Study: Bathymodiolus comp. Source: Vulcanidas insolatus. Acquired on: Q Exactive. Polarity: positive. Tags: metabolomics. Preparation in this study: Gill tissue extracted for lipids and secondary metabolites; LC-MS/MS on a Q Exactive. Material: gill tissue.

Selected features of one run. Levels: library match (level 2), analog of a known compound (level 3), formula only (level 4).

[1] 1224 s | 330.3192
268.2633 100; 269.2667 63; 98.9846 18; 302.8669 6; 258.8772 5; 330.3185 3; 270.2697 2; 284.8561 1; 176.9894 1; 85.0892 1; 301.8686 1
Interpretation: Not annotated.

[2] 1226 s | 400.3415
85.0289 100 C4H5O2+; 357.1401 21; 168.0772 18; 71.0862 15 C5H11+; 60.0816 13 C3H10N+; 127.0327 12; 129.0548 12 C6H9O3+; 69.0705 12 C5H9+; 341.2690 12 C20H37O4+ (loss of C3H9N); 321.1781 11; 339.1874 10; 202.0649 9; 85.1017 9 C6H13+; 107.0705 9 C4H11O3+
Interpretation: acylcarnitine; CAR 16:0; C23H45NO4; [M+H]+.

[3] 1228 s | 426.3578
85.0290 100 C4H5O2+; 426.3578 41 C25H48NO4+ precursor; 60.0815 15 C3H10N+; 144.1016 4; 367.2846 3; 59.0499 3; 265.2520 3; 247.2420 2; 101.0600 2; 86.0323 2; 57.0707 2; 83.0861 2; 97.1017 2; 95.0860 1
Interpretation: The ion is C25H48NO4+. Class: Fatty Acyls. (p = 1.00)

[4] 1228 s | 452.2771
311.2578 100; 62.0608 14 C2H8NO+; 312.2611 11; 280.2632 6; 155.0102 5 C3H8O5P+; 81.0704 5 C6H9+; 237.2214 3; 95.0858 3; 83.0860 3; 121.1012 3; 89.0603 3; 97.1018 3; 69.0705 2; 67.0303 2
Interpretation: LPE 16:1, C21H42NO7P, [M+H]+; lysophosphatidylethanolamine by its class-specific fragments.

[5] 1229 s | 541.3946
59.0499 100 C3H7O+; 117.0914 28 C6H13O2+; 101.0601 23 C5H9O2+; 57.0343 12 C3H5O+; 146.9817 11; 115.0760 4; 89.0602 3; 104.1072 3; 99.0442 3; 444.0804 3; 71.0857 3; 274.9542 3; 440.2741 3; 85.1024 3
Interpretation: [M+H]+ of C27H56O10: PPG (9), CC(O)COC(C)COC(C)COC(C)COC(C)COC(C)COC(C)COC(C)COC(C)CO, or an isomer much like it. Class: Organooxygen compounds. (p = 0.91).
Possible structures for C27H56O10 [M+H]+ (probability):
PPG (9), CC(O)COC(C)COC(C)COC(C)COC(C)COC(C)COC(C)COC(C)COC(C)CO 46%
not listed 54%

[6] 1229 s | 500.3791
59.0499 100 C3H7O+; 117.0911 37 C6H13O2+; 338.8008 19; 276.9495 13; 364.7801 11; 57.0342 10 C3H5O+; 336.8024 8; 175.1331 8 C9H19O3+; 274.9535 4; 274.8717 3; 362.7829 3; 337.8026 3; 57.0706 3; 89.0602 3
Interpretation: [M+NH4]+ of C24H50O9: PPG (8), CC(O)COC(C)COC(C)COC(C)COC(C)COC(C)COC(C)COC(C)CO, or an isomer much like it. Class: Organooxygen compounds. (p = 0.97).
Possible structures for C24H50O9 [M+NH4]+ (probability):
PPG (8), CC(O)COC(C)COC(C)COC(C)COC(C)COC(C)COC(C)COC(C)CO 40%
CC(O)COC(C)COC(C)COC(C)COCC(C)OCC(C)OCC(C)OCC(C)O 10%
not listed 50%

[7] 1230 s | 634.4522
89.0602 100 C4H9O2+; 133.0862 57 C6H13O3+; 291.2318 36 C19H31O2+; 71.0862 33 C5H11+; 85.1017 27 C6H13+; 247.2059 23 C17H27O+; 87.0446 20 C4H7O2+; 57.0707 19 C4H9+; 177.1121 17 C8H17O4+; 165.0909 9 C10H13O2+; 121.0647 8 C8H9O+; 309.2035 7; 147.0819 6 C10H11O+; 507.1609 5
Interpretation: [M+NH4]+ of Nonoxynol-9 (C33H60O10); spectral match. CCCCCCCCCc1ccc(OCCOCCOCCOCCOCCOCCOCCOCCOCCO)cc1

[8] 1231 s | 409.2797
101.0601 100 C5H9O2+; 59.0499 19 C3H7O+; 89.0602 11 C4H9O2+; 71.0863 5 C5H11+; 133.0859 5 C6H13O3+; 186.9938 5; 57.0707 3; 213.0097 3; 365.2026 3; 80.0501 2; 383.2151 2; 102.0637 2; 363.1906 2; 302.8648 2
Interpretation: Likely formula C20H40O8 ([M+H]+, ion C20H41O8+). Class: Carboxylic acids and derivatives. (p = 0.94)

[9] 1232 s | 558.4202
59.0499 100 C3H7O+; 117.0915 34 C6H13O2+; 89.0600 12 C4H9O2+; 411.2278 9; 479.2141 6; 175.1327 6 C9H19O3+; 57.0343 6 C3H5O+; 115.0760 4 C6H11O2+; 133.0860 3; 289.7261 3; 85.1012 3
Interpretation: [M+NH4]+ of C27H56O10: PPG (9), CC(O)COC(C)COC(C)COC(C)COC(C)COC(C)COC(C)COC(C)COC(C)CO, or an isomer much like it. Class: Organooxygen compounds. (p = 0.92).
Possible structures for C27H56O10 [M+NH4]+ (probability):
PPG (9), CC(O)COC(C)COC(C)COC(C)COC(C)COC(C)COC(C)COC(C)COC(C)CO 48%
not listed 52%

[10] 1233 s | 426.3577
85.0289 100 C4H5O2+; 426.3578 38 C25H48NO4+ precursor; 60.0816 15 C3H10N+; 144.1018 3; 367.2832 3; 59.0499 3; 265.2525 3; 86.0323 2; 57.0707 1; 95.0861 1; 247.2416 1; 101.0601 1; 71.0862 1; 97.1016 1
Interpretation: The ion is C25H48NO4+. Class: Fatty Acyls. (p = 1.00)

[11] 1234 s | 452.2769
311.2579 100; 62.0608 14 C2H8NO+; 312.2610 12; 280.2632 7; 155.0103 5 C3H8O5P+; 237.2216 4 C16H29O+; 95.0860 4 C7H11+; 83.0860 3; 121.1013 3; 81.0704 3; 69.0703 3; 85.0289 3; 135.1170 3; 89.0603 3
Interpretation: Fragments are those of a lysophosphatidylethanolamine. Mass fits LPE 16:1, C21H42NO7P, as [M+H]+. The chain is known only by its carbons and double bonds.

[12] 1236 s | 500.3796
59.0499 100 C3H7O+; 117.0914 38 C6H13O2+; 338.8018 19; 276.9502 11; 274.9519 10; 336.8025 9; 364.7797 7; 175.1335 6 C9H19O3+; 57.0344 4; 272.8738 3; 270.8780 3; 89.0600 3; 115.0755 3; 362.7830 2
Interpretation: [M+NH4]+ of C24H50O9: PPG (8), CC(O)COC(C)COC(C)COC(C)COC(C)COC(C)COC(C)COC(C)CO, or an isomer much like it. (p = 0.98).
Possible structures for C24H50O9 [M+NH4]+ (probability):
PPG (8), CC(O)COC(C)COC(C)COC(C)COC(C)COC(C)COC(C)COC(C)CO 40%
CC(O)COC(C)COC(C)COC(C)COCC(C)OCC(C)OCC(C)OCC(C)O 10%
not listed 50%

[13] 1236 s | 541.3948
59.0499 100 C3H7O+; 117.0913 25 C6H13O2+; 101.0602 24 C5H9O2+; 57.0342 9 C3H5O+; 89.0599 8 C4H9O2+; 146.9819 4; 104.1073 2; 115.0758 2; 85.1019 2; 175.1329 2; 274.9532 2; 342.7978 2; 86.0970 2; 412.2523 2
Interpretation: [M+H]+ of C27H56O10: PPG (9), CC(O)COC(C)COC(C)COC(C)COC(C)COC(C)COC(C)COC(C)COC(C)CO, or an isomer much like it. Class: Organooxygen compounds. (p = 0.91).
Possible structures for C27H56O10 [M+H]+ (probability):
PPG (9), CC(O)COC(C)COC(C)COC(C)COC(C)COC(C)COC(C)COC(C)COC(C)CO 46%
not listed 54%

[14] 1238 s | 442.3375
59.0499 100 C3H7O+; 117.0912 40 C6H13O2+; 66.9580 11; 57.0342 9 C3H5O+; 89.0603 7 C4H9O2+; 98.9844 6; 175.1330 6 C9H19O3+; 90.9772 5; 81.0705 3; 139.0155 3; 362.7827 3; 115.0761 3; 133.0865 2; 101.0601 2
Interpretation: [M+NH4]+ of C21H44O8: PPG (7), CC(O)COC(C)COC(C)COC(C)COC(C)COC(C)COC(C)CO, or an isomer much like it. (p = 0.92).
Possible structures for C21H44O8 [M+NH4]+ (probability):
PPG (7), CC(O)COC(C)COC(C)COC(C)COC(C)COC(C)COC(C)CO 34%
CC(O)COCC(C)OCC(C)OCC(C)OCC(C)OCC(C)OCC(C)O 6%
not listed 60%

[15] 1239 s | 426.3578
85.0289 100 C4H5O2+; 426.3578 40 C25H48NO4+ precursor; 60.0816 15 C3H10N+; 144.1020 3; 367.2840 3; 265.2526 3; 59.0499 2; 86.0323 2; 101.0605 2; 83.0860 2; 247.2419 1; 283.1913 1; 255.1594 1; 71.0862 1
Interpretation: The ion is C25H48NO4+. Class: Fatty Acyls. (p = 1.00)

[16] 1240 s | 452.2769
311.2579 100; 62.0608 14 C2H8NO+; 312.2615 12; 280.2633 7; 155.0103 5 C3H8O5P+; 95.0860 5 C7H11+; 85.0291 4; 83.0859 4; 81.0705 4; 237.2207 4; 89.0603 4; 69.0705 3; 135.1169 3; 97.1016 3
Interpretation: lysophosphatidylethanolamine; LPE 16:1; C21H42NO7P; [M+H]+.

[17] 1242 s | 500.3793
59.0500 100 C3H7O+; 117.0913 37 C6H13O2+; 338.7998 16; 364.7787 12; 276.9501 11; 57.0342 11 C3H5O+; 115.0760 7 C6H11O2+; 274.9541 7; 175.1329 6 C9H19O3+; 89.0601 4; 336.8032 4; 57.0707 3; 362.7820 3; 334.8062 3
Interpretation: [M+NH4]+ of C24H50O9: PPG (8), CC(O)COC(C)COC(C)COC(C)COC(C)COC(C)COC(C)COC(C)CO, or an isomer much like it. Class: Organooxygen compounds. (p = 0.98).
Possible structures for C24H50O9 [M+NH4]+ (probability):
PPG (8), CC(O)COC(C)COC(C)COC(C)COC(C)COC(C)COC(C)COC(C)CO 40%
CC(O)COC(C)COC(C)COC(C)COCC(C)OCC(C)OCC(C)OCC(C)O 10%
not listed 50%

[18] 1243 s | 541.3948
59.0499 100 C3H7O+; 101.0601 26 C5H9O2+; 117.0912 17 C6H13O2+; 146.9817 5; 57.0342 4 C3H5O+; 89.0602 4; 115.0761 3; 133.0858 2; 327.1340 2; 136.9994 2; 90.9773 2; 66.9661 2; 324.1237 2; 255.1693 2
Interpretation: [M+H]+ of C27H56O10: PPG (9), CC(O)COC(C)COC(C)COC(C)COC(C)COC(C)COC(C)COC(C)COC(C)CO, or an isomer much like it. Class: Organooxygen compounds. (p = 0.91).
Possible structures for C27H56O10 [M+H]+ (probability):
PPG (9), CC(O)COC(C)COC(C)COC(C)COC(C)COC(C)COC(C)COC(C)COC(C)CO 46%
not listed 54%

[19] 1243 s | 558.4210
59.0499 100 C3H7O+; 117.0912 37 C6H13O2+; 89.0603 11 C4H9O2+; 175.1334 10 C9H19O3+; 133.0858 5 C6H13O3+; 104.1070 4; 57.0342 4; 411.2243 4; 115.0755 3; 473.9356 3; 420.8807 3; 410.2291 3; 83.0862 3; 71.0861 3
Interpretation: [M+NH4]+ of C27H56O10: PPG (9), CC(O)COC(C)COC(C)COC(C)COC(C)COC(C)COC(C)COC(C)COC(C)CO, or an isomer much like it. Class: Organooxygen compounds. (p = 0.91).
Possible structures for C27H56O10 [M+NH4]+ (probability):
PPG (9), CC(O)COC(C)COC(C)COC(C)COC(C)COC(C)COC(C)COC(C)COC(C)CO 48%
not listed 52%

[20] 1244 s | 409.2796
101.0601 100 C5H9O2+; 59.0500 20 C3H7O+; 89.0603 12 C4H9O2+; 57.0706 7 C4H9+; 340.7974 3; 71.0863 3; 186.9945 3; 133.0864 3; 85.1018 2; 365.2051 2; 69.0705 2; 95.0861 2; 117.0917 2; 300.8681 2
Interpretation: Likely formula C20H40O8 ([M+H]+, ion C20H41O8+). (p = 0.95)

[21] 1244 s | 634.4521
89.0602 100 C4H9O2+; 133.0859 57 C6H13O3+; 85.1017 28 C6H13+; 71.0863 28 C5H11+; 291.2312 25; 247.2066 19 C17H27O+; 57.0707 11 C4H9+; 165.0915 9 C10H13O2+; 87.0444 8 C4H7O2+; 184.0735 7; 177.1126 6 C8H17O4+; 136.8798 5; 121.0659 5 C8H9O+; 400.8638 5
Interpretation: Level 3: C33H60O10 | [M+NH4]+ | Nonoxynol-9 or isomer | CCCCCCCCCc1ccc(OCCOCCOCCOCCOCCOCCOCCOCCOCCO)cc1. (Benzenoids / Phenol ethers)

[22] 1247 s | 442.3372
59.0500 100 C3H7O+; 117.0914 36 C6H13O2+; 139.0153 9; 175.1333 8 C9H19O3+; 57.0343 7 C3H5O+; 133.0862 3; 98.9845 3; 90.9772 3; 341.3243 2; 89.0603 2; 81.0704 2; 57.0707 2; 260.9105 2; 101.0597 2
Interpretation: [M+NH4]+ of C21H44O8: PPG (7), CC(O)COC(C)COC(C)COC(C)COC(C)COC(C)COC(C)CO, or an isomer much like it. Class: Organooxygen compounds. (p = 0.92).
Possible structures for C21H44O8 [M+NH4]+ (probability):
PPG (7), CC(O)COC(C)COC(C)COC(C)COC(C)COC(C)COC(C)CO 34%
CC(O)COCC(C)OCC(C)OCC(C)OCC(C)OCC(C)OCC(C)O 6%
not listed 60%

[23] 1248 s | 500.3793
59.0500 100 C3H7O+; 117.0912 36 C6H13O2+; 338.8015 17; 276.9506 12; 364.7811 9; 336.8022 9; 57.0342 9 C3H5O+; 175.1331 9 C9H19O3+; 274.9531 7; 272.8748 3; 101.0963 3; 115.0760 3; 57.0707 3; 89.0601 3
Interpretation: [M+NH4]+ of C24H50O9: PPG (8), CC(O)COC(C)COC(C)COC(C)COC(C)COC(C)COC(C)COC(C)CO, or an isomer much like it. Class: Organooxygen compounds. (p = 0.97).
Possible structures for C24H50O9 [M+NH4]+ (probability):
PPG (8), CC(O)COC(C)COC(C)COC(C)COC(C)COC(C)COC(C)COC(C)CO 40%
CC(O)COC(C)COC(C)COC(C)COCC(C)OCC(C)OCC(C)OCC(C)O 10%
not listed 50%

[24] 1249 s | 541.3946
59.0499 100 C3H7O+; 117.0912 21 C6H13O2+; 101.0602 18 C5H9O2+; 57.0342 11 C3H5O+; 89.0602 9 C4H9O2+; 146.9818 3; 115.0754 2; 99.0443 2; 104.1073 2; 71.0860 2; 87.0445 2; 420.8683 2; 111.0762 2; 286.9765 2
Interpretation: [M+H]+ of C27H56O10: PPG (9), CC(O)COC(C)COC(C)COC(C)COC(C)COC(C)COC(C)COC(C)COC(C)CO, or an isomer much like it. (p = 0.91).
Possible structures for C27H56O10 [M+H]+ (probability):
PPG (9), CC(O)COC(C)COC(C)COC(C)COC(C)COC(C)COC(C)COC(C)COC(C)CO 46%
not listed 54%

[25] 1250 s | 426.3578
85.0289 100 C4H5O2+; 426.3578 39 C25H48NO4+ precursor; 60.0816 17 C3H10N+; 59.0500 4; 144.1019 4; 367.2839 3; 265.2528 3; 86.0322 2; 101.0601 2; 57.0708 2; 247.2422 1; 83.0863 1; 269.1748 1; 81.0704 1
Interpretation: The ion is C25H48NO4+. Class: Fatty Acyls. (p = 1.00)

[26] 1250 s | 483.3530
59.0499 100 C3H7O+; 117.0912 20 C6H13O2+; 101.0600 17; 57.0343 9 C3H5O+; 89.0601 4; 115.0756 4 C6H11O2+; 311.2573 4; 104.1072 4; 133.0859 2; 60.0532 2; 175.1332 2 C9H19O3+; 184.0732 2; 87.0445 2; 57.0705 1
Interpretation: [M+H]+, C24H50O9, CC(O)COC(C)COC(C)COC(C)COC(C)COC(C)COC(C)COC(C)CO, PPG (8) [level 2]

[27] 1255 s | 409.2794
101.0601 100 C5H9O2+; 59.0500 18 C3H7O+; 89.0602 12 C4H9O2+; 57.0708 8 C4H9+; 71.0861 8 C5H11+; 186.9942 5; 133.0861 5 C6H13O3+; 340.7981 3; 365.2032 3; 213.0099 2; 381.2105 2; 258.8797 2; 345.1777 2; 117.0914 2
Interpretation: Likely formula C20H40O8 ([M+H]+, ion C20H41O8+). Class: Carboxylic acids and derivatives. (p = 0.94)

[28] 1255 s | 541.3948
59.0499 100 C3H7O+; 117.0913 23 C6H13O2+; 101.0601 20 C5H9O2+; 57.0343 13 C3H5O+; 89.0600 8 C4H9O2+; 274.9535 3; 175.1338 2; 415.2801 2; 323.8053 2; 266.0785 2; 60.0531 2; 133.0858 2; 368.7786 2; 57.0709 2
Interpretation: [M+H]+ of C27H56O10: PPG (9), CC(O)COC(C)COC(C)COC(C)COC(C)COC(C)COC(C)COC(C)COC(C)CO, or an isomer much like it. Class: Organooxygen compounds. (p = 0.92).
Possible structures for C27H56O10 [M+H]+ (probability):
PPG (9), CC(O)COC(C)COC(C)COC(C)COC(C)COC(C)COC(C)COC(C)COC(C)CO 46%
not listed 54%

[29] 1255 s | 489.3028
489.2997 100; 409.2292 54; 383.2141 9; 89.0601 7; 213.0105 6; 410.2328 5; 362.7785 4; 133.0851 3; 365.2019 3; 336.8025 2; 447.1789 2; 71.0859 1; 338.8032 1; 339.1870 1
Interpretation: No annotation.

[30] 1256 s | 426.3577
85.0289 100 C4H5O2+; 426.3577 37 C25H48NO4+ precursor; 60.0816 15 C3H10N+; 59.0499 4; 144.1018 3; 367.2830 3; 265.2528 2; 86.0324 2; 101.0601 2; 57.0707 2; 247.2409 2; 83.0861 2; 95.0860 1; 97.1016 1
Interpretation: The ion is C25H48NO4+. Class: Fatty Acyls. (p = 1.00)

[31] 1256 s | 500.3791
59.0499 100 C3H7O+; 117.0912 31 C6H13O2+; 338.8008 28; 336.8017 13; 364.7810 12; 276.9506 9; 175.1336 8 C9H19O3+; 57.0343 8 C3H5O+; 274.9535 7; 270.8766 4; 362.7849 4; 272.8767 4; 334.8082 3; 101.0607 3
Interpretation: [M+NH4]+ of C24H50O9: PPG (8), CC(O)COC(C)COC(C)COC(C)COC(C)COC(C)COC(C)COC(C)CO, or an isomer much like it. Class: Organooxygen compounds. (p = 0.98).
Possible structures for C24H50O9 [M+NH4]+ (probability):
PPG (8), CC(O)COC(C)COC(C)COC(C)COC(C)COC(C)COC(C)COC(C)CO 40%
CC(O)COC(C)COC(C)COC(C)COCC(C)OCC(C)OCC(C)OCC(C)O 10%
not listed 50%

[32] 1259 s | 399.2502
399.2516 100 C23H36NaO4+ precursor; 69.0705 18 C5H9+; 111.1172 17 C8H15+; 66.8866 16; 85.0291 15 C4H5O2+; 296.2943 14; 59.0500 12 C3H7O+; 71.0861 11 C5H11+; 57.0706 9 C4H9+; 129.0546 8 C6H9O3+; 111.0446 7 C6H7O2+; 85.1016 7 C6H13+; 265.0781 4; 147.0653 3 C6H11O4+
Interpretation: Likely formula C23H36O4 ([M+Na]+, ion C23H36NaO4+). This ion alone may not settle the call. (p = 0.92)

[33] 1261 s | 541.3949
59.0499 100 C3H7O+; 117.0912 25 C6H13O2+; 101.0600 18 C5H9O2+; 483.2470 8; 57.0342 7 C3H5O+; 89.0601 6 C4H9O2+; 104.1072 4; 175.1323 2; 57.0704 2; 146.9828 2; 408.6763 2; 419.2312 2; 326.1330 2; 87.0445 2
Interpretation: [M+H]+ of C27H56O10: PPG (9), CC(O)COC(C)COC(C)COC(C)COC(C)COC(C)COC(C)COC(C)COC(C)CO, or an isomer much like it. Class: Organooxygen compounds. (p = 0.91).
Possible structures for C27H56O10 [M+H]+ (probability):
PPG (9), CC(O)COC(C)COC(C)COC(C)COC(C)COC(C)COC(C)COC(C)COC(C)CO 46%
not listed 54%
